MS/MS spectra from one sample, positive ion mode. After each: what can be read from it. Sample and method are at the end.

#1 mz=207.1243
80.9481 / 7; 83.0605 / 16 C4H7N2+ loss of C6H8N2O; 84.9599 / 67; 102.9705 / 11; 115.9641 / 28; 124.0871 / 25 C6H10N3+ loss of C4H5NO; 125.0710 / 7 C6H9N2O+ loss of C4H6N2; 125.9862 / 16; 133.9745 / 9; 143.9970 / 32; 148.0869 / 28 C8H10N3+ loss of C2H5NO; 149.0598 / 4; 149.0711 / 14 C8H9N2O+ loss of C2H6N2; 150.0661 / 4 C7H8N3O+ loss of C3H7N; 165.1137 / 100 C8H13N4+ loss of C2H2O; 166.0976 / 35 C8H12N3O+ loss of C2H3N; 166.1167 / 7; 190.0965 / 8 C10H12N3O+ loss of NH3; 207.1242 / 41 C10H15N4O+ (precursor)
Which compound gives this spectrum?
Ion formula C10H15N4O+; adduct and structure open. Confidence 0.96. RT 135 s.

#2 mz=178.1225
88.0217 / 3; 91.0542 / 12 C7H7+ loss of C4H9NO; 103.0755 / 3; 105.0337 / 5 C7H5O+ loss of C4H11N; 119.0493 / 42 C8H7O+ loss of C3H9N; 120.0527 / 4; 136.0868 / 5; 149.0235 / 13; 150.0270 / 3; 155.9745 / 6; 178.1225 / 100 C11H16NO+ (precursor)
What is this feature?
Ion formula C11H16NO+; adduct and structure open. Confidence 1.00. RT 131 s.
Ranked candidates for C11H16NO [M]+: trimethyl(phenacyl)azanium, C[N+](C)(C)CC(=O)c1ccccc1 (0.30); something else (0.70)

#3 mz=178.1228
88.0214 / 3; 91.0543 / 12 C7H7+ loss of C4H9NO; 103.0755 / 3; 105.0336 / 6 C7H5O+ loss of C4H11N; 119.0493 / 41 C8H7O+ loss of C3H9N; 120.0526 / 3; 149.0236 / 14; 150.0273 / 2; 155.9750 / 6; 178.1227 / 100 C11H16NO+ (precursor)
What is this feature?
Ion formula C11H16NO+; adduct and structure open. Confidence 1.00. RT 103 s.
Ranked candidates for C11H16NO [M]+: trimethyl(phenacyl)azanium, C[N+](C)(C)CC(=O)c1ccccc1 (0.30); something else (0.70)

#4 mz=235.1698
89.0600 / 3; 101.0599 / 2 C5H9O2+ loss of C10H14; 109.1011 / 2 C8H13+ loss of C7H10O2; 113.0599 / 7 C6H9O2+ loss of C9H14; 124.0863 / 2; 135.0800 / 7 C9H11O+ loss of C6H12O; 138.0549 / 2; 149.0597 / 2 C9H9O2+ loss of C6H14; 152.9476 / 3; 165.0907 / 3 C10H13O2+ loss of C5H10; 170.9580 / 7; 173.0810 / 4; 175.1116 / 3 C12H15O+ loss of C3H8O; 177.0908 / 4 C11H13O2+ loss of C4H10; 179.1068 / 21 C11H15O2+ loss of C4H8; 180.1098 / 2; 193.9302 / 4; 211.9407 / 4; 217.1071 / 12; 235.1692 / 100 C15H23O2+ (precursor)
Best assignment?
Ion formula C15H23O2+; adduct and structure open. Confidence 0.91. RT 114 s.

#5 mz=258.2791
83.0858 / 13 C6H11+ loss of C10H25NO; 97.1014 / 14 C7H13+ loss of C9H23NO; 240.2688 / 100 C16H34N+ loss of H2O; 241.2726 / 17; 258.2791 / 50 C16H36NO+ (precursor)
Best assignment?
Ion C16H36NO+, likely [M+H]+ of C16H35NO; structure open. Confidence 0.96. RT 113 s.
Ranked candidates for C16H35NO [M+H]+: 1-aminohexadecan-2-ol, CCCCCCCCCCCCCCC(O)CN (0.22); CCCCCCCCCCCCC(O)CCCN (in silico) (0.03); something else (0.75)

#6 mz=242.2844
85.1013 / 13 C6H13+ loss of C10H23N; 86.1047 / 1; 90.9769 / 1; 95.0855 / 1; 107.9670 / 1; 131.9742 / 2; 159.9694 / 2; 177.9795 / 2; 200.2017 / 3; 242.2843 / 100 C16H36N+ (precursor)
Identity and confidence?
Ion formula C16H36N+; adduct and structure open. Class: Organonitrogen compounds. Confidence 1.00. RT 130 s.

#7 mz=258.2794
83.0859 / 14 C6H11+ loss of C10H25NO; 97.1015 / 10 C7H13+ loss of C9H23NO; 240.2689 / 100 C16H34N+ loss of H2O; 241.2721 / 19; 258.2793 / 44 C16H36NO+ (precursor)
Identity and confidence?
Ion C16H36NO+, likely [M+H]+ of C16H35NO; structure open. Confidence 0.97. RT 102 s.
Ranked candidates for C16H35NO [M+H]+: 1-aminohexadecan-2-ol, CCCCCCCCCCCCCCC(O)CN (0.22); CCCCCCCCCCCCC(O)CCCN (in silico) (0.03); something else (0.75)

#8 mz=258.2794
83.0858 / 15 C6H11+ loss of C10H25NO; 97.1014 / 9 C7H13+ loss of C9H23NO; 109.1017 / 5 C8H13+ loss of C8H23NO; 240.2688 / 100 C16H34N+ loss of H2O; 241.2721 / 24; 258.2790 / 21 C16H36NO+ (precursor)
Identity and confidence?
Ion C16H36NO+, likely [M+H]+ of C16H35NO; structure open. Confidence 0.95. RT 107 s.
Ranked candidates for C16H35NO [M+H]+: 1-aminohexadecan-2-ol, CCCCCCCCCCCCCCC(O)CN (0.22); CCCCCCCCCCCCC(O)CCCN (in silico) (0.03); something else (0.75)

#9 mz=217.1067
80.9480 / 11; 83.0493 / 9 C5H7O+ loss of C5H10O4; 85.0652 / 3 C5H9O+ loss of C5H8O4; 89.0600 / 5 C4H9O2+ loss of C6H8O3; 101.0599 / 12 C5H9O2+ loss of C5H8O3; 111.0443 / 44 C6H7O2+ loss of C4H10O3; 129.0547 / 13 C6H9O3+ loss of C4H8O2; 155.0704 / 76 C8H11O3+ loss of C2H6O2; 156.0741 / 4; 173.0810 / 68 C8H13O4+ loss of C2H4O; 174.0847 / 8; 199.0963 / 8 C10H15O4+ loss of H2O; 217.1066 / 100 C10H17O5+ (precursor)
Annotation?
Ion formula C10H17O5+; adduct and structure open. Confidence 0.99. RT 99 s.

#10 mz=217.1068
80.9481 / 32; 83.0494 / 12 C5H7O+ loss of C5H10O4; 89.0600 / 13 C4H9O2+ loss of C6H8O3; 90.9766 / 5; 101.0600 / 9 C5H9O2+ loss of C5H8O3; 111.0442 / 43 C6H7O2+ loss of C4H10O3; 127.0754 / 3 C7H11O2+ loss of C3H6O3; 129.0547 / 13 C6H9O3+ loss of C4H8O2; 151.9388 / 4; 155.0705 / 74 C8H11O3+ loss of C2H6O2; 156.0735 / 5; 159.0083 / 3; 173.0812 / 73 C8H13O4+ loss of C2H4O; 174.0850 / 4; 199.0961 / 11 C10H15O4+ loss of H2O; 217.1064 / 100 C10H17O5+ (precursor)
What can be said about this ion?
Ion formula C10H17O5+; adduct and structure open. Confidence 0.99. RT 110 s.

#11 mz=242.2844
85.1014 / 12 C6H13+ loss of C10H23N; 86.1046 / 1; 107.0856 / 1; 109.1012 / 1; 131.9747 / 1; 159.9688 / 2; 177.9805 / 1; 242.2843 / 100 C16H36N+ (precursor)
Best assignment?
Ion formula C16H36N+; adduct and structure open. Class: Organonitrogen compounds. Confidence 1.00. RT 124 s.

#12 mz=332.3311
91.0543 / 43 C7H7+; 92.0576 / 3; 128.9538 / 4; 149.0599 / 10; 240.2689 / 27 C16H34N+ loss of C7H8; 241.2729 / 4; 332.3312 / 100 C23H42N+ (precursor)
Best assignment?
Ion formula C23H42N+; adduct and structure open. Class: Benzene and substituted derivatives. Confidence 1.00. RT 129 s.

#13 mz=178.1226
88.0217 / 3; 91.0543 / 12 C7H7+ loss of C4H9NO; 105.0336 / 8 C7H5O+ loss of C4H11N; 119.0493 / 39 C8H7O+ loss of C3H9N; 120.0526 / 4; 122.0600 / 2 C7H8NO+ loss of C4H8; 128.9508 / 3; 149.0234 / 14; 155.9753 / 5; 159.0806 / 3; 178.1227 / 100 C11H16NO+ (precursor)
Best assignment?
Ion formula C11H16NO+; adduct and structure open. Confidence 1.00. RT 108 s.
Ranked candidates for C11H16NO [M]+: trimethyl(phenacyl)azanium, C[N+](C)(C)CC(=O)c1ccccc1 (0.30); something else (0.70)

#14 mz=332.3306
91.0544 / 44 C7H7+; 128.9536 / 4; 149.0601 / 7; 240.2689 / 25 C16H34N+ loss of C7H8; 241.2725 / 5; 332.3312 / 100 C23H42N+ (precursor)
What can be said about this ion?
Ion formula C23H42N+; adduct and structure open. Class: Benzene and substituted derivatives. Confidence 1.00. RT 139 s.

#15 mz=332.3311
91.0543 / 40 C7H7+; 95.0849 / 2 C7H11+; 98.9840 / 2; 105.0337 / 2; 115.0003 / 2; 124.0872 / 2; 128.9536 / 8; 149.0599 / 35; 150.0637 / 5; 240.2690 / 21 C16H34N+ loss of C7H8; 241.2733 / 2; 258.8447 / 2; 308.8983 / 2; 332.3312 / 100 C23H42N+ (precursor)
What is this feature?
Ion formula C23H42N+; adduct and structure open. Class: Benzene and substituted derivatives. Confidence 1.00. RT 124 s.

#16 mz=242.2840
83.0856 / 1 C6H11+ loss of C10H25N; 85.1013 / 12 C6H13+ loss of C10H23N; 90.9765 / 1; 95.0855 / 1; 97.1011 / 1 C7H13+ loss of C9H23N; 109.1017 / 1; 121.1014 / 1; 122.0396 / 1; 127.9312 / 1; 130.0084 / 1; 131.9746 / 1; 148.0187 / 1; 159.9695 / 2; 177.9791 / 1; 226.0796 / 1; 242.2844 / 100 C16H36N+ (precursor)
What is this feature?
Ion formula C16H36N+; adduct and structure open. Class: Organonitrogen compounds. Confidence 1.00. RT 119 s.

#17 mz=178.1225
91.0542 / 11 C7H7+ loss of C4H9NO; 105.0334 / 4 C7H5O+ loss of C4H11N; 119.0492 / 46 C8H7O+ loss of C3H9N; 120.0523 / 3; 136.0866 / 3; 149.0236 / 13; 155.9745 / 6; 178.1225 / 100 C11H16NO+ (precursor)
What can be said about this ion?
Ion formula C11H16NO+; adduct and structure open. Confidence 1.00. RT 120 s.
Ranked candidates for C11H16NO [M]+: trimethyl(phenacyl)azanium, C[N+](C)(C)CC(=O)c1ccccc1 (0.30); something else (0.70)

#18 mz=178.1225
88.0216 / 4; 91.0544 / 15 C7H7+ loss of C4H9NO; 105.0336 / 4 C7H5O+ loss of C4H11N; 119.0493 / 42 C8H7O+ loss of C3H9N; 120.0527 / 3; 136.0869 / 3; 149.0236 / 16; 155.9745 / 4; 178.1225 / 100 C11H16NO+ (precursor)
What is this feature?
Ion formula C11H16NO+; adduct and structure open. Confidence 1.00. RT 126 s.
Ranked candidates for C11H16NO [M]+: trimethyl(phenacyl)azanium, C[N+](C)(C)CC(=O)c1ccccc1 (0.30); something else (0.70)

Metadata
Instrument: Q Exactive
This injection: run type: blank
Study: ONR RatStudy
Keywords: Sleep Deprivation
Accession: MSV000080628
